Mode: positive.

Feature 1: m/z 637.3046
DOMINANT (30-100%) | 545.2549 [C34H33N4O3+]
INTERMEDIATE (5-30%) | 459.2177, 485.2336, 503.2418, 535.2687 [C33H35N4O3+], 546.2565, 563.2654 [C34H35N4O4+], 573.2495 [C35H33N4O4+], 605.2742 [C36H37N4O5+], 637.3021 [C37H41N4O6+ (precursor)]
MINOR (0-5%) | 420.2268, 445.2019, 458.2088, 458.2451, 460.2250, 471.2155, 472.2274, 473.2311, 476.2198, 486.2035, 486.2366, 507.2338, 513.2258, 517.2605, 518.2598, 519.2379, 529.2580, 530.2291, 536.2756, 545.3704, 549.2491, 549.2802, 574.2513, 577.2795, 606.2802
Call: Ion C37H41N4O6+, likely [M+H]+ of C37H40N4O6; structure open. Class: Tetrapyrroles and derivatives. It comes off at 5.9 min.
Ranked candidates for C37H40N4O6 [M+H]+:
  8% C=Cc1c(C)c2cc3nc(c(CC(=O)OC)c4[nH]c(cc5nc(cc1[nH]2)C(C)=C5CC)c(C)c4C(=O)OC)C(CCC(=O)OC)=C3C (in silico)
  3% C=Cc1cc2cc3[nH]c(cc4nc(cc5nc(cc1[nH]2)C(C)=C5CCC(=O)OC)C(CCC(=O)OC)=C4C)c(C)c3CCC(=O)OC
  89% other

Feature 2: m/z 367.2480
DOMINANT (30-100%) | 275.2006 [C18H27O2+], 349.2378 [C21H33O4+], 367.2479 [C21H35O5+ (precursor)]
INTERMEDIATE (5-30%) | 149.0953 [C10H13O+], 257.1901 [C18H25O+]
MINOR (0-5%) | 67.0533 [C5H7+], 69.0691 [C5H9+], 81.0697 [C6H9+], 83.0850 [C6H11+], 91.0542 [C7H7+], 95.0853, 97.1001, 99.0800, 105.0696 [C8H9+], 107.0851, 119.0854 [C9H11+], 121.1034, 131.0855 [C10H11+], 133.1009 [C10H13+], 135.0801, 135.1171 [C10H15+], 145.0999 [C11H13+], 147.1146, 157.1001 [C12H13+], 161.0943, 161.1309, 163.1115 [C11H15O+], 173.1307, 177.1287, 193.1213 [C12H17O2+], 195.1371, 239.1789 [C18H23+], 247.2067 [C17H27O+], 265.2173 [C17H29O2+], 276.2059, 293.2108
Call: Ion C21H35O5+, likely [M+H]+ of C21H34O5; structure open. It comes off at 3.5 min.
Ranked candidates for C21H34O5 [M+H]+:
  46% CCC=CCC1C(=O)C=CC1CCCCCCCC(=O)OCC(O)CO
  54% other

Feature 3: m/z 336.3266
DOMINANT (30-100%) | 55.0541 [C4H7+], 67.0542 [C5H7+], 69.0696 [C5H9+], 81.0691 [C6H9+], 83.0850 [C6H11+], 95.0851 [C7H11+], 97.1015 [C7H13+]
INTERMEDIATE (5-30%) | 41.0378 [C3H5+], 43.0531, 45.0328 [C2H5O+], 70.0633, 71.0845 [C5H11+], 79.0525, 89.0583, 93.0707 [C7H9+], 97.0651 [C6H9O+], 100.0759 [C5H10NO+], 105.0685, 107.0853 [C8H11+], 109.0997, 111.1156, 121.1013 [C9H13+], 123.1156 [C9H15+], 125.0953 [C8H13O+], 133.1012 [C10H13+], 135.1149, 137.1295, 140.1059 [C8H14NO+], 143.0872, 167.1441, 177.1138, 191.1775, 198.0208, 219.2109 [C16H27+], 238.2514 [C16H32N+], 319.2987 [C22H39O+]
Call: The ion is C22H42NO+. It comes off at 3.8 min.

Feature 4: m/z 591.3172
DOMINANT (30-100%) | 55.0541 [C4H7+], 83.0494 [C5H7O+]
INTERMEDIATE (5-30%) | 43.0175 [C2H3O+], 43.0540 [C3H7+], 57.0695 [C4H9+], 128.0619, 143.0855 [C11H11+], 161.0957 [C11H13O+], 169.0650 [C12H9O+], 171.0794 [C12H11O+], 189.0905 [C12H13O2+], 203.1055 [C13H15O2+], 213.0913 [C14H13O2+], 231.1014 [C14H15O3+]
MINOR (0-5%) | 69.0328, 71.0491, 83.0935, 125.0605, 129.0688, 141.0703, 147.0808, 157.1011, 170.0720, 172.0876, 173.0961, 185.0953 [C13H13O+], 187.0752 [C12H11O2+], 188.0833, 199.0760, 205.0852, 207.1011 [C12H15O3+], 215.1054, 233.0798, 233.1158, 241.0850, 249.1139
Call: The ion is C32H47O10+. It comes off at 4.2 min.

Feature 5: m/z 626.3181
DOMINANT (30-100%) | 57.0701 [C4H9+], 83.0488 [C5H7O+], 143.0855 [C11H11+], 161.0950 [C11H13O+], 189.0905 [C12H13O2+], 213.0890, 231.1011 [C14H15O3+]
INTERMEDIATE (5-30%) | 43.0166, 55.0536 [C4H7+], 69.0320, 85.0259, 85.0638 [C5H9O+], 91.0539 [C7H7+], 131.0498 [C9H7O+], 147.0793 [C10H11O+], 153.0701 [C12H9+], 160.0876 [C11H12O+•], 163.0745 [C10H11O2+], 169.0649 [C12H9O+], 169.0974, 171.0777, 185.0958 [C13H13O+], 187.1115 [C13H15O+], 188.0812, 203.1048, 207.0979, 215.1012, 217.0854 [C13H13O3+], 233.0780, 241.0871 [C18H11N+•], 249.1115 [C14H17O4+], 259.0946 [C15H15O4+], 267.2066, 277.1070 [C15H17O5+], 476.2157 [C29H32O6+•], 567.2567
Call: Ion C31H48NO12+, likely [M+NH4]+ of C31H44O12; structure open. Class: Carboxylic acids and derivatives. It comes off at 3.3 min.
Ranked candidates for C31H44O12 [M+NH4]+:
  17% CC=C(C)C(=O)OC1C(C)=C2C(C1OC(=O)CC(C)C)C(C)(OC(C)=O)CC(OC(=O)CCC)C1(O)C2OC(=O)C1(C)O
  6% CC=C(C)C(=O)OC1C(C)=C2C(C1OC(=O)CCCC)C(C)(OC(C)=O)CC(OC(=O)CCC)C1(O)C2OC(=O)C1(C)O
  77% other

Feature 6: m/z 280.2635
DOMINANT (30-100%) | 55.0536 [C4H7+], 67.0538 [C5H7+], 69.0692 [C5H9+], 81.0693 [C6H9+], 83.0849 [C6H11+], 95.0855 [C7H11+], 109.1007 [C8H13+]
INTERMEDIATE (5-30%) | 41.0372, 43.0163, 79.0536 [C6H7+], 84.0794, 85.0646 [C5H9O+], 86.0579, 93.0695 [C7H9+], 97.1007 [C7H13+], 100.0771, 105.0699 [C8H9+], 111.0795 [C7H11O+], 114.0925, 119.0831, 121.1005 [C9H13+], 123.1166 [C9H15+], 133.1028, 137.0971, 137.1350, 139.1091, 147.0142, 147.1137, 150.1347, 153.0474, 156.1378 [C9H18NO+], 161.1335, 179.1774, 183.0674, 248.9895, 263.2350 [C18H31O+]
Call: The ion is C18H34NO+. Class: Fatty Acyls. It comes off at 3.9 min.

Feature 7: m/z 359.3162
DOMINANT (30-100%) | 43.0538 [C3H7+], 57.0690 [C4H9+], 71.0849 [C5H11+], 81.0689 [C6H9+], 85.1007 [C6H13+], 95.0852 [C7H11+], 109.1005 [C8H13+], 341.3054 [C21H41O3+]
INTERMEDIATE (5-30%) | 41.0382 [C3H5+], 55.0531, 67.0545 [C5H7+], 69.0692 [C5H9+], 83.0848 [C6H11+], 97.1008 [C7H13+], 111.1160 [C8H15+], 121.0996, 123.1161 [C9H15+], 137.1296, 249.2604, 267.1315
MINOR (0-5%) | 44.0564, 45.0317, 55.0846, 57.0334 [C3H5O+], 81.1146, 95.1227, 146.0506, 264.8399, 285.2766 [C18H37O2+]
Call: Ion C21H43O4+, likely [M+H]+ of C21H42O4; structure open. Class: Glycerolipids. It comes off at 5.2 min.

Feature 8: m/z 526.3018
DOMINANT (30-100%) | 245.1176 [C15H17O3+]
INTERMEDIATE (5-30%) | 157.1008 [C12H13+], 171.1165 [C13H15+], 227.1063 [C15H15O2+]
MINOR (0-5%) | 133.1010, 137.0579, 141.0679, 142.0766, 155.0831, 156.0934, 189.1264, 199.1125, 217.1217 [C14H17O2+], 245.1958, 246.1198
Call: Ion C27H44NO9+, likely [M+NH4]+ of C27H40O9; structure open. Class: Prenol lipids. It comes off at 3.1 min.
Ranked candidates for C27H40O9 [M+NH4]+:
  10% CCC(C)C(=O)OC1C=C(C)C2C3OC(=O)C(C)(O)C3C(OC(=O)C(C)CC)CC(C)(OC(C)=O)C12 (in silico)
  90% other

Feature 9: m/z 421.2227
DOMINANT (30-100%) | 43.0174 [C2H3O+], 57.0693 [C4H9+], 143.0850 [C11H11+], 147.0806 [C10H11O+]
INTERMEDIATE (5-30%) | 41.0377 [C3H5+], 43.0532 [C3H7+], 67.0537 [C5H7+], 77.0377 [C6H5+], 85.0284 [C4H5O2+], 101.0231 [C4H5O3+], 105.0700 [C8H9+], 117.0697 [C9H9+], 119.0858 [C9H11+], 125.0591 [C7H9O2+], 128.0618 [C10H8+•], 129.0693 [C10H9+], 131.0844 [C10H11+], 133.1005 [C10H13+], 142.0779 [C11H10+•], 145.0635, 145.1001 [C11H13+], 157.0631, 157.1015 [C12H13+], 159.0793 [C11H11O+], 161.0958 [C11H13O+], 171.0810 [C12H11O+], 185.0953 [C13H13O+], 187.0735, 188.0840, 189.0897 [C12H13O2+], 191.0705 [C11H11O3+], 205.0842, 213.0907 [C14H13O2+], 215.1070 [C14H15O2+], 216.0756, 251.0915 [C13H15O5+]
Call: The ion is C23H33O7+. May be an in-source fragment. It comes off at 3.4 min.

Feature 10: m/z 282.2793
DOMINANT (30-100%) | 41.0374, 43.0535 [C3H7+], 55.0533 [C4H7+], 57.0699 [C4H9+], 69.0693 [C5H9+]
INTERMEDIATE (5-30%) | 55.0169 [C3H3O+], 67.0526, 69.0342 [C4H5O+], 70.0650 [C4H8N+], 71.0841, 77.0371, 79.0548 [C6H7+], 81.0679, 83.0847 [C6H11+], 86.0608 [C4H8NO+], 91.0546 [C7H7+], 97.1006 [C7H13+], 112.9919, 124.1121 [C8H14N+]
MINOR (0-5%) | 41.0629, 44.0111, 56.0016, 69.1013, 70.0823, 77.0545, 83.1021, 86.0864, 91.0981, 100.0743, 167.0736
Call: Ion C18H36NO+, likely [M+H]+ of C18H35NO; structure open. It comes off at 4.6 min.

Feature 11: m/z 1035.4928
DOMINANT (30-100%) | 339.1572, 529.2408
INTERMEDIATE (5-30%) | 123.0411 [C5H8NaO2+], 249.0882 [C15H14NaO2+], 267.0992 [C15H16NaO3+], 279.1345 [C17H20NaO2+], 367.1509 [C20H24NaO5+], 427.1726
MINOR (0-5%) | 83.0085, 111.0036, 124.0429, 157.0987, 179.0804, 239.1048, 339.2512, 339.2719, 340.1585, 428.1736, 529.3567, 529.4551, 529.6186, 530.0080, 530.2458, 988.4920, 1035.4890 [C54H76NaO18+ (precursor)]
Call: The ion is C54H76NaO18+. It comes off at 2.9 min.

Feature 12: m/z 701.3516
DOMINANT (30-100%) | 641.3293 [C34H50NaO10+], 701.3513 [C36H54NaO12+ (precursor)]
INTERMEDIATE (5-30%) | 173.0952 [C12H13O+], 189.0902 [C12H13O2+], 231.1004 [C14H15O3+], 365.2067 [C22H30NaO3+], 369.1339, 387.1411, 541.2769, 572.4728, 601.3035 [C33H45O10+], 660.2906
MINOR (0-5%) | 55.0548 [C4H7+], 71.0482 [C4H7O+], 83.0487 [C5H7O+], 123.0400, 123.0510, 275.1274 [C16H19O4+], 337.1429 [C21H21O4+], 341.1369, 359.1497 [C20H23O6+], 409.2329 [C24H34NaO4+], 469.1824 [C24H30NaO8+], 470.1783, 497.2919, 503.2169, 538.1660, 562.2330, 579.2233, 606.2094, 612.2560, 615.9294, 623.2496, 637.2537, 652.2800, 661.2752
Call: The ion is C36H54NaO12+. It comes off at 4.9 min.

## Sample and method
Organism: Thapsia garganica
Preparation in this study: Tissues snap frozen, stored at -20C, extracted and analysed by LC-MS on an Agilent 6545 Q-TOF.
Dataset: Thapsia Chemical Defense
